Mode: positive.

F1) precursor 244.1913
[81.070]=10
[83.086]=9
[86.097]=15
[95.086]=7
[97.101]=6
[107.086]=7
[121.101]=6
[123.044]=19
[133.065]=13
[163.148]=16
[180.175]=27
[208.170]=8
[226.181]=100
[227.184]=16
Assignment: Likely formula C13H25NO3 ([M+H]+, ion C13H26NO3+). (p = 0.95). RT 3.7 min.
Structure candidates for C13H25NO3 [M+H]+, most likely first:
- 13-amino-13-oxotridecanoic acid, NC(=O)CCCCCCCCCCCC(=O)O (in silico): 0.14
- N-Undecanoylglycine, CCCCCCCCCCC(=O)NCC(=O)O: 0.10
- 13-amino-8-oxotridecanoic acid, NCCCCCC(=O)CCCCCCC(=O)O: 0.03
- something else: 0.73
Annotated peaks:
- m/z 81.070 C6H9+
- m/z 83.086 C6H11+
- m/z 86.097 C5H12N+
- m/z 95.086 C7H11+
- m/z 97.101 C7H13+
- m/z 107.086 C8H11+
- m/z 121.101 C9H13+
- m/z 123.044 C7H7O2+
- m/z 133.065 C9H9O+
- m/z 163.148 C12H19+
- m/z 180.175 C12H22N+
- m/z 208.170 C13H22NO+
- m/z 226.181 C13H24NO2+

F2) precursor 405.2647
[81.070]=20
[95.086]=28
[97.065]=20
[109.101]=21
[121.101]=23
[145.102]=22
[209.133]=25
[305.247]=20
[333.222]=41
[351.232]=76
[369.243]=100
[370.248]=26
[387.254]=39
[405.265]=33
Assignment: Likely formula C24H36O5 ([M+H]+, ion C24H37O5+). Likely class: Steroids and steroid derivatives. (p = 0.83). RT 3.9 min.
Structure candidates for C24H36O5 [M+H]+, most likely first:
- 6,7-diketolithocholic acid, CC(CCC(=O)O)C1CCC2C3C(=O)C(=O)C4CC(O)CCC4(C)C3CCC12C: 0.05
- 3alpha,12alpha-Dihydroxy-6-oxo-5beta-chol-7-en-24-oic Acid, CC(CCC(=O)O)C1CCC2C3=CC(=O)C4CC(O)CCC4(C)C3CC(O)C21C: 0.04
- 2beta,3beta-Dihydroxy-6-oxo-5alpha-chol-7-en-24-oic acid, CC(CCC(=O)O)C1CCC2C3=CC(=O)C4CC(O)C(O)CC4(C)C3CCC21C: 0.03
- something else: 0.88
Annotated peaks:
- m/z 81.070 C6H9+
- m/z 95.086 C7H11+
- m/z 97.065 C6H9O+
- m/z 109.101 C8H13+
- m/z 121.101 C9H13+
- m/z 145.102 C11H13+
- m/z 209.133 C16H17+
- m/z 305.247 C20H33O2+
- m/z 333.222 C24H29O+
- m/z 351.232 C24H31O2+
- m/z 369.243 C24H33O3+
- m/z 387.254 C24H35O4+
- m/z 405.265 C24H37O5+ (precursor)

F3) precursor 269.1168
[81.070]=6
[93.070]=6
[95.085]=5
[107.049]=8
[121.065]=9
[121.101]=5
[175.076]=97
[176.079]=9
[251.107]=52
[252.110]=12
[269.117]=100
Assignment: The ion is C17H17O3+. (p = 1.00). RT 3.5 min.
Annotated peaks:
- m/z 81.070 C6H9+
- m/z 93.070 C7H9+
- m/z 95.085 C7H11+
- m/z 107.049 C7H7O+
- m/z 121.065 C8H9O+
- m/z 121.101 C9H13+
- m/z 175.076 C11H11O2+
- m/z 251.107 C17H15O2+
- m/z 269.117 C17H17O3+ (precursor)

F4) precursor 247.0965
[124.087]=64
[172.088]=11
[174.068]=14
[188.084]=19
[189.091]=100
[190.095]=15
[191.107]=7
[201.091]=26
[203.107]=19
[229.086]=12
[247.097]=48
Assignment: The ion is C14H15O4+. (p = 1.00). RT 3.5 min.
Annotated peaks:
- m/z 172.088 C12H12O+•
- m/z 174.068 C11H10O2+•
- m/z 188.084 C12H12O2+•
- m/z 189.091 C12H13O2+
- m/z 191.107 C12H15O2+
- m/z 201.091 C13H13O2+
- m/z 203.107 C13H15O2+
- m/z 229.086 C14H13O3+
- m/z 247.097 C14H15O4+ (precursor)

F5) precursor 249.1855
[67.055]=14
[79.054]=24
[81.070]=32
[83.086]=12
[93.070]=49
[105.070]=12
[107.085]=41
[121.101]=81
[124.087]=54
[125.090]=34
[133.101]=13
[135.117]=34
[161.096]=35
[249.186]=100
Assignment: The ion is C16H25O2+. (p = 1.00). RT 3.9 min.
Annotated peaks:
- m/z 67.055 C5H7+
- m/z 79.054 C6H7+
- m/z 81.070 C6H9+
- m/z 83.086 C6H11+
- m/z 93.070 C7H9+
- m/z 105.070 C8H9+
- m/z 107.085 C8H11+
- m/z 121.101 C9H13+
- m/z 133.101 C10H13+
- m/z 135.117 C10H15+
- m/z 161.096 C11H13O+
- m/z 249.186 C16H25O2+ (precursor)

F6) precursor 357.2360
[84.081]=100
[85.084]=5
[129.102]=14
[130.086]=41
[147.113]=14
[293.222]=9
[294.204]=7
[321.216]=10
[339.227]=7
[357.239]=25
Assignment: Likely formula C18H32N2O5 ([M+H]+, ion C18H33N2O5+). Likely class: Carboxylic acids and derivatives. (p = 0.96). RT 3.3 min.
Annotated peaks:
- m/z 84.081 C5H10N+
- m/z 130.086 C6H12NO2+
- m/z 147.113 C6H15N2O2+
- m/z 293.222 C17H29N2O2+
- m/z 321.216 C18H29N2O3+
- m/z 339.227 C18H31N2O4+
- m/z 357.239 C18H33N2O5+ (precursor)

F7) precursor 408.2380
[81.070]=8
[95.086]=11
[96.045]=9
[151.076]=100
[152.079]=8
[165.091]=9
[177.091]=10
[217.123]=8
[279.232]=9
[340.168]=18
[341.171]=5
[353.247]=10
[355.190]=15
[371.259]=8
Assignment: Likely formula C22H30O6 ([M+NH4]+, ion C22H34NO6+). Likely class: Dibenzylbutane lignans. (p = 0.93). RT 3.6 min.
Structure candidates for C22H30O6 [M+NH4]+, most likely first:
- 2,3-bis[(3,4-dimethoxyphenyl)methyl]butane-1,4-diol, COc1ccc(CC(CO)C(CO)Cc2ccc(OC)c(OC)c2)cc1OC: 0.52
- something else: 0.48
Annotated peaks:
- m/z 81.070 C6H9+
- m/z 95.086 C7H11+
- m/z 151.076 C9H11O2+
- m/z 165.091 C10H13O2+
- m/z 177.091 C11H13O2+
- m/z 217.123 C14H17O2+
- m/z 279.232 C18H31O2+
- m/z 340.168 C21H24O4+•
- m/z 355.190 C22H27O4+

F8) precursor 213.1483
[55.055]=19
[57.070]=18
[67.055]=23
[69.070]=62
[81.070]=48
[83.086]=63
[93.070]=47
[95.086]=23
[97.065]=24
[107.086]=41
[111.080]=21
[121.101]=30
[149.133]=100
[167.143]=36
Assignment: The ion is C12H21O3+. (p = 1.00). RT 3.8 min.
Annotated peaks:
- m/z 55.055 C4H7+
- m/z 57.070 C4H9+
- m/z 67.055 C5H7+
- m/z 69.070 C5H9+
- m/z 81.070 C6H9+
- m/z 83.086 C6H11+
- m/z 93.070 C7H9+
- m/z 95.086 C7H11+
- m/z 97.065 C6H9O+
- m/z 107.086 C8H11+
- m/z 111.080 C7H11O+
- m/z 121.101 C9H13+
- m/z 149.133 C11H17+
- m/z 167.143 C11H19O+

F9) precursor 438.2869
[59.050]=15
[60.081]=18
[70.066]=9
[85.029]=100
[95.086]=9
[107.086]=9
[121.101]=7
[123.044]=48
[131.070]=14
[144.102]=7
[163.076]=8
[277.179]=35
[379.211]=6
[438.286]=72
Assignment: Lipid: CAR 17:4;O2 (C24H39NO6, [M+H]+). RT 3.7 min.
Annotated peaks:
- m/z 59.050 C3H7O+
- m/z 60.081 C3H10N+
- m/z 70.066 C4H8N+
- m/z 85.029 C4H5O2+
- m/z 95.086 C7H11+
- m/z 107.086 C8H11+
- m/z 121.101 C9H13+
- m/z 123.044 C7H7O2+
- m/z 131.070 C6H11O3+
- m/z 144.102 C7H14NO2+
- m/z 163.076 C10H11O2+
- m/z 277.179 C17H25O3+
- m/z 379.211 C21H31O6+
- m/z 438.286 C24H40NO6+ (precursor)

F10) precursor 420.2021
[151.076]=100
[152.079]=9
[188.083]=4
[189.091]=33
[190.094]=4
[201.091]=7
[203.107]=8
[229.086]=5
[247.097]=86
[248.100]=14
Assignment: Likely formula C22H26O7 ([M+NH4]+, ion C22H30NO7+). (p = 0.99). RT 3.5 min.
Structure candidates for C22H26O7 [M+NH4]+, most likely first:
- Tupichilignan A, COc1ccc(CC2C(=O)OCC2C(O)c2ccc(OC)c(OC)c2)cc1OC: 0.16
- Methyltrachelogenin, COc1ccc(CC2COC(=O)C2(O)Cc2ccc(OC)c(OC)c2)cc1OC: 0.08
- something else: 0.76
Annotated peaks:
- m/z 151.076 C9H11O2+
- m/z 189.091 C12H13O2+
- m/z 201.091 C13H13O2+
- m/z 203.107 C13H15O2+
- m/z 229.086 C14H13O3+
- m/z 247.097 C14H15O4+

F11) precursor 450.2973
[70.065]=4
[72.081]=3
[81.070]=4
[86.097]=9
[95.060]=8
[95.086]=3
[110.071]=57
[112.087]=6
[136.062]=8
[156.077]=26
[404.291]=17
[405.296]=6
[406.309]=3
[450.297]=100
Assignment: Best ion formula, uncertain: C24H40N3O5+. (p = 0.58). RT 3.3 min.
Annotated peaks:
- m/z 70.065 C4H8N+
- m/z 72.081 C4H10N+
- m/z 81.070 C6H9+
- m/z 86.097 C5H12N+
- m/z 95.060 C5H7N2+
- m/z 95.086 C7H11+
- m/z 110.071 C5H8N3+
- m/z 112.087 C5H10N3+
- m/z 156.077 C6H10N3O2+
- m/z 404.291 C23H38N3O3+
- m/z 406.309 C23H40N3O3+
- m/z 450.297 C24H40N3O5+ (precursor)

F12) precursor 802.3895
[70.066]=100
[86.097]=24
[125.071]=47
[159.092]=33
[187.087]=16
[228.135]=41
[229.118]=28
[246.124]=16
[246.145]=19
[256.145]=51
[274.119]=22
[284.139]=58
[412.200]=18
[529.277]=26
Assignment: Likely formula C40H51N9O9 ([M+H]+, ion C40H52N9O9+). (p = 0.91). RT 3.2 min.
Structure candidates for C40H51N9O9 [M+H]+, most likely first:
- CC(C)C(NC(=O)C(CCC(N)=O)NC(=O)C(Cc1c[nH]c2ccccc12)NC(=O)C1CCCN1C(=O)C(Cc1c[nH]c2ccccc12)NC(=O)C(N)CO)C(=O)O (in silico): 0.12
- something else: 0.88
Annotated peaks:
- m/z 70.066 C4H8N+
- m/z 86.097 C5H12N+
- m/z 125.071 C6H9N2O+
- m/z 159.092 C10H11N2+
- m/z 187.087 C11H11N2O+
- m/z 228.135 C10H18N3O3+
- m/z 229.118 C10H17N2O4+
- m/z 246.124 C13H16N3O2+
- m/z 256.145 C15H18N3O+
- m/z 274.119 C14H16N3O3+
- m/z 284.139 C16H18N3O2+

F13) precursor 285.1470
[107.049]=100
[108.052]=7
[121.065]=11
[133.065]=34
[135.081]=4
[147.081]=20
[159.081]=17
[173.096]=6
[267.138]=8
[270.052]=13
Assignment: Level 2: Enterodiol | C18H22O4 | [M+H-H2O]+ | Oc1cccc(CC(CO)C(CO)Cc2cccc(O)c2)c1 A positional isomer or stereoisomer could give the same spectrum. Compound class: Lignans, neolignans and related compounds / Dibenzylbutane lignans. RT 3.2 min.
Annotated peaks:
- m/z 107.049 C7H7O+ (piece *Cc1cccc(O)c1)
- m/z 121.065 C8H9O+
- m/z 133.065 C9H9O+
- m/z 135.081 C9H11O+
- m/z 147.081 C10H11O+
- m/z 159.081 C11H11O+
- m/z 173.096 C12H13O+
- m/z 267.138 C18H19O2+

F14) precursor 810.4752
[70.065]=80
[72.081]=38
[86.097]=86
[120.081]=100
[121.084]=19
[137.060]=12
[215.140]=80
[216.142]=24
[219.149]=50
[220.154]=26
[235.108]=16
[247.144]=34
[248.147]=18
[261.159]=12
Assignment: Likely formula C40H65N7O9 ([M+Na]+, ion C40H65N7NaO9+). Likely class: Polypeptides. This ion alone may not settle the call. (p = 0.91). RT 3.3 min.
Annotated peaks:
- m/z 70.065 C4H8N+
- m/z 72.081 C4H10N+
- m/z 86.097 C5H12N+
- m/z 137.060 C8H9O2+
- m/z 219.149 C13H19N2O+
- m/z 235.108 C12H15N2O3+

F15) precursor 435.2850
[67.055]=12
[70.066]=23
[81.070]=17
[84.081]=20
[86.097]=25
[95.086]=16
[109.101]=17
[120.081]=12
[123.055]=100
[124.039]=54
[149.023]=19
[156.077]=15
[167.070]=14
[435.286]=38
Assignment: The ion is C24H39N2O5+. This ion alone may not settle the call. (p = 0.90). RT 3.4 min.
Annotated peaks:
- m/z 67.055 C5H7+
- m/z 70.066 C4H8N+
- m/z 81.070 C6H9+
- m/z 84.081 C5H10N+
- m/z 86.097 C5H12N+
- m/z 95.086 C7H11+
- m/z 109.101 C8H13+
- m/z 123.055 C6H7N2O+
- m/z 124.039 C6H6NO2+
- m/z 149.023 C8H5O3+
- m/z 167.070 C9H11O3+
- m/z 435.286 C24H39N2O5+ (precursor)

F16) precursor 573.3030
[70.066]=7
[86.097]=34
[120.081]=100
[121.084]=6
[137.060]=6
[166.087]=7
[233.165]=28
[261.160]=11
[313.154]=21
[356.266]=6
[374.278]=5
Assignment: Likely formula C33H40N4O5 ([M+H]+, ion C33H41N4O5+). Likely class: Polypeptides. (p = 0.94). RT 3.6 min.
Structure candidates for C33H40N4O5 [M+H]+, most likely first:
- CCC(C)C(NC(=O)C(N)Cc1ccccc1)C(=O)NC(Cc1ccccc1)C(=O)NC(Cc1ccccc1)C(=O)O (in silico): 0.06
- CC(C)CC(N)C(=O)NC(Cc1ccccc1)C(=O)NC(Cc1ccccc1)C(=O)NC(Cc1ccccc1)C(=O)O (in silico): 0.05
- something else: 0.89
Annotated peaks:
- m/z 70.066 C4H8N+
- m/z 86.097 C5H12N+
- m/z 137.060 C8H9O2+
- m/z 166.087 C9H12NO2+
- m/z 233.165 C14H21N2O+
- m/z 261.160 C15H21N2O2+
- m/z 313.154 C18H21N2O3+

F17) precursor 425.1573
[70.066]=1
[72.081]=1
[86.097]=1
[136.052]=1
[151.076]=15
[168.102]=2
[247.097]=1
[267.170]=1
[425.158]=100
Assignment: Likely formula C22H26O7 ([M+Na]+, ion C22H26NaO7+). This ion alone may not settle the call. (p = 0.92). RT 3.5 min.
Annotated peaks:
- m/z 151.076 C9H11O2+
- m/z 247.097 C14H15O4+
- m/z 425.158 C22H26NaO7+ (precursor)

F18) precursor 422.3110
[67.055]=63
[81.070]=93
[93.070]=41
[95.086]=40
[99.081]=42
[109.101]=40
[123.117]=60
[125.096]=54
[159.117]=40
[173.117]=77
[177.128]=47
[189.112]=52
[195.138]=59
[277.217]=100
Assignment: The ion is C21H44NO7+. Likely class: Fatty Acyls. (p = 0.97). RT 3.7 min.
Annotated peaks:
- m/z 67.055 C5H7+
- m/z 81.070 C6H9+
- m/z 93.070 C7H9+
- m/z 95.086 C7H11+
- m/z 99.081 C6H11O+
- m/z 109.101 C8H13+
- m/z 123.117 C9H15+
- m/z 125.096 C8H13O+
- m/z 159.117 C12H15+
- m/z 173.117 C9H17O3+
- m/z 177.128 C12H17O+
- m/z 189.112 C9H17O4+
- m/z 195.138 C12H19O2+
- m/z 277.217 C18H29O2+

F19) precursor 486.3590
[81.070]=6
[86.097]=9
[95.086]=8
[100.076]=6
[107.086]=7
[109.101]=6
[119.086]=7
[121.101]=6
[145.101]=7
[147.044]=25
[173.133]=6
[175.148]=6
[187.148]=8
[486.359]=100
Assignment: The ion is C30H48NO4+. (p = 0.98). RT 3.7 min.
Annotated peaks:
- m/z 81.070 C6H9+
- m/z 86.097 C5H12N+
- m/z 95.086 C7H11+
- m/z 100.076 C5H10NO+
- m/z 107.086 C8H11+
- m/z 109.101 C8H13+
- m/z 119.086 C9H11+
- m/z 121.101 C9H13+
- m/z 145.101 C11H13+
- m/z 147.044 C9H7O2+
- m/z 173.133 C13H17+
- m/z 175.148 C13H19+
- m/z 187.148 C14H19+
- m/z 486.359 C30H48NO4+ (precursor)

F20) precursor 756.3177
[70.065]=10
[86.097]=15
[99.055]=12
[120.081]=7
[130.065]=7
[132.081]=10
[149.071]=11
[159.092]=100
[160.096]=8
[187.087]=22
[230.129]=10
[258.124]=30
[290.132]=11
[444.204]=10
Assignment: Likely formula C39H45N7O7S ([M+H]+, ion C39H46N7O7S+). Likely class: Polypeptides. (p = 0.92). RT 3.3 min.
Structure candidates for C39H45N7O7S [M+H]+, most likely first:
- CSCCC(NC(=O)C(Cc1c[nH]c2ccccc12)NC(=O)C(Cc1c[nH]c2ccccc12)NC(=O)C(C)N)C(=O)NC(Cc1ccc(O)cc1)C(=O)O (in silico): 0.12
- CSCCC(NC(=O)C(Cc1c[nH]c2ccccc12)NC(=O)C(C)NC(=O)C(N)Cc1c[nH]c2ccccc12)C(=O)NC(Cc1ccc(O)cc1)C(=O)O (in silico): 0.04
- something else: 0.84
Annotated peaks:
- m/z 70.065 C4H8N+
- m/z 86.097 C5H12N+
- m/z 99.055 C4H7N2O+
- m/z 130.065 C9H8N+
- m/z 132.081 C9H10N+
- m/z 149.071 C8H9N2O+
- m/z 159.092 C10H11N2+
- m/z 187.087 C11H11N2O+
- m/z 230.129 C13H16N3O+
- m/z 290.132 C15H20N3OS+

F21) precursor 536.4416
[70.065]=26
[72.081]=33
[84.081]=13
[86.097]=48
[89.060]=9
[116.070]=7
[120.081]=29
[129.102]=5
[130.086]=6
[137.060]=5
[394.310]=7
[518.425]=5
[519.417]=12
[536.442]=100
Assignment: The ion is C31H58N3O4+. Likely class: Steroids and steroid derivatives. (p = 0.99). RT 3.1 min.
Annotated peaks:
- m/z 70.065 C4H8N+
- m/z 72.081 C4H10N+
- m/z 84.081 C5H10N+
- m/z 86.097 C5H12N+
- m/z 116.070 C5H10NO2+
- m/z 130.086 C6H12NO2+
- m/z 137.060 C8H9O2+
- m/z 394.310 C24H42O4+•
- m/z 519.417 C31H55N2O4+
- m/z 536.442 C31H58N3O4+ (precursor)

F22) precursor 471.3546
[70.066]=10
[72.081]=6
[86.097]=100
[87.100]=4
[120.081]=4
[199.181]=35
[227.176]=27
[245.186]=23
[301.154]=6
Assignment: Likely formula C24H46N4O5 ([M+H]+, ion C24H47N4O5+). (p = 0.97). RT 3.1 min.
Annotated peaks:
- m/z 70.066 C4H8N+
- m/z 72.081 C4H10N+
- m/z 86.097 C5H12N+
- m/z 199.181 C11H23N2O+
- m/z 227.176 C12H23N2O2+
- m/z 245.186 C12H25N2O3+

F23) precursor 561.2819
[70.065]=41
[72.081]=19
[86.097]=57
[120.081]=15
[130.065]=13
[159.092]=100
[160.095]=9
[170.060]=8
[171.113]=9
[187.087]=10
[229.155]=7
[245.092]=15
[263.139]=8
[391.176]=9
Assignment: Likely formula C30H36N6O5 ([M+H]+, ion C30H37N6O5+). Likely class: Polypeptides. (p = 0.96). RT 3.1 min.
Annotated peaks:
- m/z 70.065 C4H8N+
- m/z 72.081 C4H10N+
- m/z 86.097 C5H12N+
- m/z 130.065 C9H8N+
- m/z 159.092 C10H11N2+
- m/z 170.060 C11H8NO+
- m/z 171.113 C8H15N2O2+
- m/z 187.087 C11H11N2O+
- m/z 229.155 C11H21N2O3+
- m/z 245.092 C13H13N2O3+
- m/z 263.139 C14H19N2O3+
- m/z 391.176 C22H23N4O3+

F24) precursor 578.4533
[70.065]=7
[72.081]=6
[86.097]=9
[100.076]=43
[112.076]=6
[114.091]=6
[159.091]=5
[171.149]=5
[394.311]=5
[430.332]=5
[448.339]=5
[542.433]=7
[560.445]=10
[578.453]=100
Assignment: Likely formula C33H59N3O5 ([M+H]+, ion C33H60N3O5+). Likely class: Steroids and steroid derivatives. (p = 0.98). RT 3.5 min.
Structure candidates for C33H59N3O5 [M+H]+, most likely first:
- CC(=O)NCCCCNCCCNC(=O)CCC(C)C1CCC2C3C(O)C(O)C4CC(O)CCC4(C)C3CCC12C: 0.12
- N-acetyl-spermidine-CA, CC(=O)NCCCCNCCCNC(=O)CCC(C)C1CCC2C3C(O)CC4CC(O)CCC4(C)C3CC(O)C12C: 0.09
- CC(=O)NCCCNCCCCNC(=O)CCC(C)C1CCC2C3C(O)CC4CC(O)CCC4(C)C3CC(O)C12C (in silico): 0.03
- something else: 0.76
Annotated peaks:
- m/z 70.065 C4H8N+
- m/z 72.081 C4H10N+
- m/z 86.097 C5H12N+
- m/z 100.076 C5H10NO+
- m/z 112.076 C6H10NO+
- m/z 114.091 C6H12NO+
- m/z 159.091 C10H11N2+
- m/z 171.149 C9H19N2O+
- m/z 430.332 C27H44NO3+
- m/z 542.433 C33H56N3O3+
- m/z 560.445 C33H58N3O4+
- m/z 578.453 C33H60N3O5+ (precursor)

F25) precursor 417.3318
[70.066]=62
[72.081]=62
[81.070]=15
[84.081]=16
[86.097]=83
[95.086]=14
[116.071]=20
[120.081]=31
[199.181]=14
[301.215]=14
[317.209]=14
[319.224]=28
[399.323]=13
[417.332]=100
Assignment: The ion is C22H45N2O5+. (p = 0.99). RT 3.3 min.
Annotated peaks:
- m/z 70.066 C4H8N+
- m/z 72.081 C4H10N+
- m/z 81.070 C6H9+
- m/z 84.081 C5H10N+
- m/z 86.097 C5H12N+
- m/z 95.086 C7H11+
- m/z 116.071 C5H10NO2+
- m/z 199.181 C11H23N2O+
- m/z 317.209 C15H29N2O5+
- m/z 319.224 C15H31N2O5+
- m/z 399.323 C22H43N2O4+
- m/z 417.332 C22H45N2O5+ (precursor)

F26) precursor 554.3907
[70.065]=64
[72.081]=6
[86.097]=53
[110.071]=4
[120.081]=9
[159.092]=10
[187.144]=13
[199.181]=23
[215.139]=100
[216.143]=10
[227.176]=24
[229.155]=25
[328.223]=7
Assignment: Likely formula C28H51N5O6 ([M+H]+, ion C28H52N5O6+). Likely class: Polypeptides. (p = 0.97). RT 3.1 min.
Annotated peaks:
- m/z 70.065 C4H8N+
- m/z 72.081 C4H10N+
- m/z 86.097 C5H12N+
- m/z 110.071 C5H8N3+
- m/z 159.092 C10H11N2+
- m/z 187.144 C9H19N2O2+
- m/z 199.181 C11H23N2O+
- m/z 215.139 C10H19N2O3+
- m/z 227.176 C12H23N2O2+
- m/z 229.155 C11H21N2O3+
- m/z 328.223 C16H30N3O4+

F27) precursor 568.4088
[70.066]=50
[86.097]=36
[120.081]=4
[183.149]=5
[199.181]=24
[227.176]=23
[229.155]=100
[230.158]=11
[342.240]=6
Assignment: Likely formula C29H53N5O6 ([M+H]+, ion C29H54N5O6+). (p = 0.97). RT 3.4 min.
Annotated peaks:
- m/z 70.066 C4H8N+
- m/z 86.097 C5H12N+
- m/z 183.149 C10H19N2O+
- m/z 199.181 C11H23N2O+
- m/z 227.176 C12H23N2O2+
- m/z 229.155 C11H21N2O3+

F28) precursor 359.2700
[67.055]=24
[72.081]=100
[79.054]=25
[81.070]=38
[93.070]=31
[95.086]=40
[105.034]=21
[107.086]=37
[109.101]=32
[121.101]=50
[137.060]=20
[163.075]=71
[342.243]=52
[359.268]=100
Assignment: Best ion formula, uncertain: C22H35N2O2+. (p = 0.54). RT 3.7 min.
Annotated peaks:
- m/z 67.055 C5H7+
- m/z 72.081 C4H10N+
- m/z 79.054 C6H7+
- m/z 81.070 C6H9+
- m/z 93.070 C7H9+
- m/z 95.086 C7H11+
- m/z 105.034 C7H5O+
- m/z 107.086 C8H11+
- m/z 109.101 C8H13+
- m/z 121.101 C9H13+
- m/z 137.060 C8H9O2+
- m/z 163.075 C10H11O2+
- m/z 342.243 C22H32NO2+
- m/z 359.268 C22H35N2O2+ (precursor)

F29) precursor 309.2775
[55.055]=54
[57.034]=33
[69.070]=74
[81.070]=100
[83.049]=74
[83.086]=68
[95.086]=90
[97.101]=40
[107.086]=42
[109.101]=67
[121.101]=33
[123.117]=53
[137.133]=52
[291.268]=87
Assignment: The ion is C20H37O2+. (p = 1.00). RT 3.8 min.
Annotated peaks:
- m/z 55.055 C4H7+
- m/z 57.034 C3H5O+
- m/z 69.070 C5H9+
- m/z 81.070 C6H9+
- m/z 83.049 C5H7O+
- m/z 83.086 C6H11+
- m/z 95.086 C7H11+
- m/z 97.101 C7H13+
- m/z 107.086 C8H11+
- m/z 109.101 C8H13+
- m/z 121.101 C9H13+
- m/z 123.117 C9H15+
- m/z 137.133 C10H17+
- m/z 291.268 C20H35O+

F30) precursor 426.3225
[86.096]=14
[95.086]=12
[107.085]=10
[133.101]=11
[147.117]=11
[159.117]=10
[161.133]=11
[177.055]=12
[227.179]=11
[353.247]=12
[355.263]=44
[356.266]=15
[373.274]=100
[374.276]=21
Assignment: The ion is C24H44NO5+. Likely class: Steroids and steroid derivatives. (p = 0.92). RT 3.8 min.
Annotated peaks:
- m/z 95.086 C7H11+
- m/z 107.085 C8H11+
- m/z 133.101 C10H13+
- m/z 147.117 C11H15+
- m/z 159.117 C12H15+
- m/z 161.133 C12H17+
- m/z 177.055 C10H9O3+
- m/z 227.179 C17H23+
- m/z 355.263 C24H35O2+
- m/z 373.274 C24H37O3+

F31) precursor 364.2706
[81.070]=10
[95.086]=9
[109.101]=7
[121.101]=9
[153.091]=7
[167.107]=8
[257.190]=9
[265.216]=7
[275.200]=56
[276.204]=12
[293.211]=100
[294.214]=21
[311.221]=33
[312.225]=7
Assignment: Likely formula C18H34O6 ([M+NH4]+, ion C18H38NO6+). Likely class: Fatty Acyls. (p = 0.97). RT 3.7 min.
Structure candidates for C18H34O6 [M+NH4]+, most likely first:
- Phloionic acid, O=C(O)CCCCCCCC(O)C(O)CCCCCCCC(=O)O: 0.46
- something else: 0.54
Annotated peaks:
- m/z 81.070 C6H9+
- m/z 95.086 C7H11+
- m/z 109.101 C8H13+
- m/z 121.101 C9H13+
- m/z 153.091 C9H13O2+
- m/z 167.107 C10H15O2+
- m/z 265.216 C17H29O2+
- m/z 275.200 C18H27O2+
- m/z 293.211 C18H29O3+
- m/z 311.221 C18H31O4+

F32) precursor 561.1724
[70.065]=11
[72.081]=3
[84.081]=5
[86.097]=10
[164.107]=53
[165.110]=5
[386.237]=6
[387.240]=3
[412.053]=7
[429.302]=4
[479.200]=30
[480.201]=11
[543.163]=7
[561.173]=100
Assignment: The ion is C27H33N2O7S2+. Likely class: Benzene and substituted derivatives. (p = 0.95). RT 3.7 min.
Structure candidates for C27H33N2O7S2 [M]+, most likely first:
- patent blue V, CCN(CC)c1ccc(C(=C2C=CC(=[N+](CC)CC)C=C2)c2cc(O)c(S(=O)(=O)O)cc2S(=O)(=O)O)cc1: 0.23
- something else: 0.77
Annotated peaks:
- m/z 70.065 C4H8N+
- m/z 72.081 C4H10N+
- m/z 84.081 C5H10N+
- m/z 86.097 C5H12N+
- m/z 164.107 C10H14NO+
- m/z 386.237 C26H30N2O+•
- m/z 412.053 C17H18NO7S2+
- m/z 479.200 C27H31N2O4S+
- m/z 543.163 C27H31N2O6S2+
- m/z 561.173 C27H33N2O7S2+ (precursor)

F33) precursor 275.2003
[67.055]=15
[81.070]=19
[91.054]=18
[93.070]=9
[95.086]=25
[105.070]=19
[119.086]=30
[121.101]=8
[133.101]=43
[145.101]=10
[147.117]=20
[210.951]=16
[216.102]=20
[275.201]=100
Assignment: Formula only (level 4): ion C18H27O2+; adduct uncertain. Co-elutes with F31, which gives this ion as a fragment: possibly formed in the source. RT 3.7 min.
Annotated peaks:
- m/z 67.055 C5H7+
- m/z 81.070 C6H9+
- m/z 91.054 C7H7+
- m/z 93.070 C7H9+
- m/z 95.086 C7H11+
- m/z 105.070 C8H9+
- m/z 119.086 C9H11+
- m/z 121.101 C9H13+
- m/z 133.101 C10H13+
- m/z 145.101 C11H13+
- m/z 147.117 C11H15+
- m/z 275.201 C18H27O2+ (precursor)

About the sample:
Organism: Mus musculus
MS platform: QExactive
Material: feces
Time: 2 weeks
Strain: DBA/2J
Project: Mouse Paroxetine administration
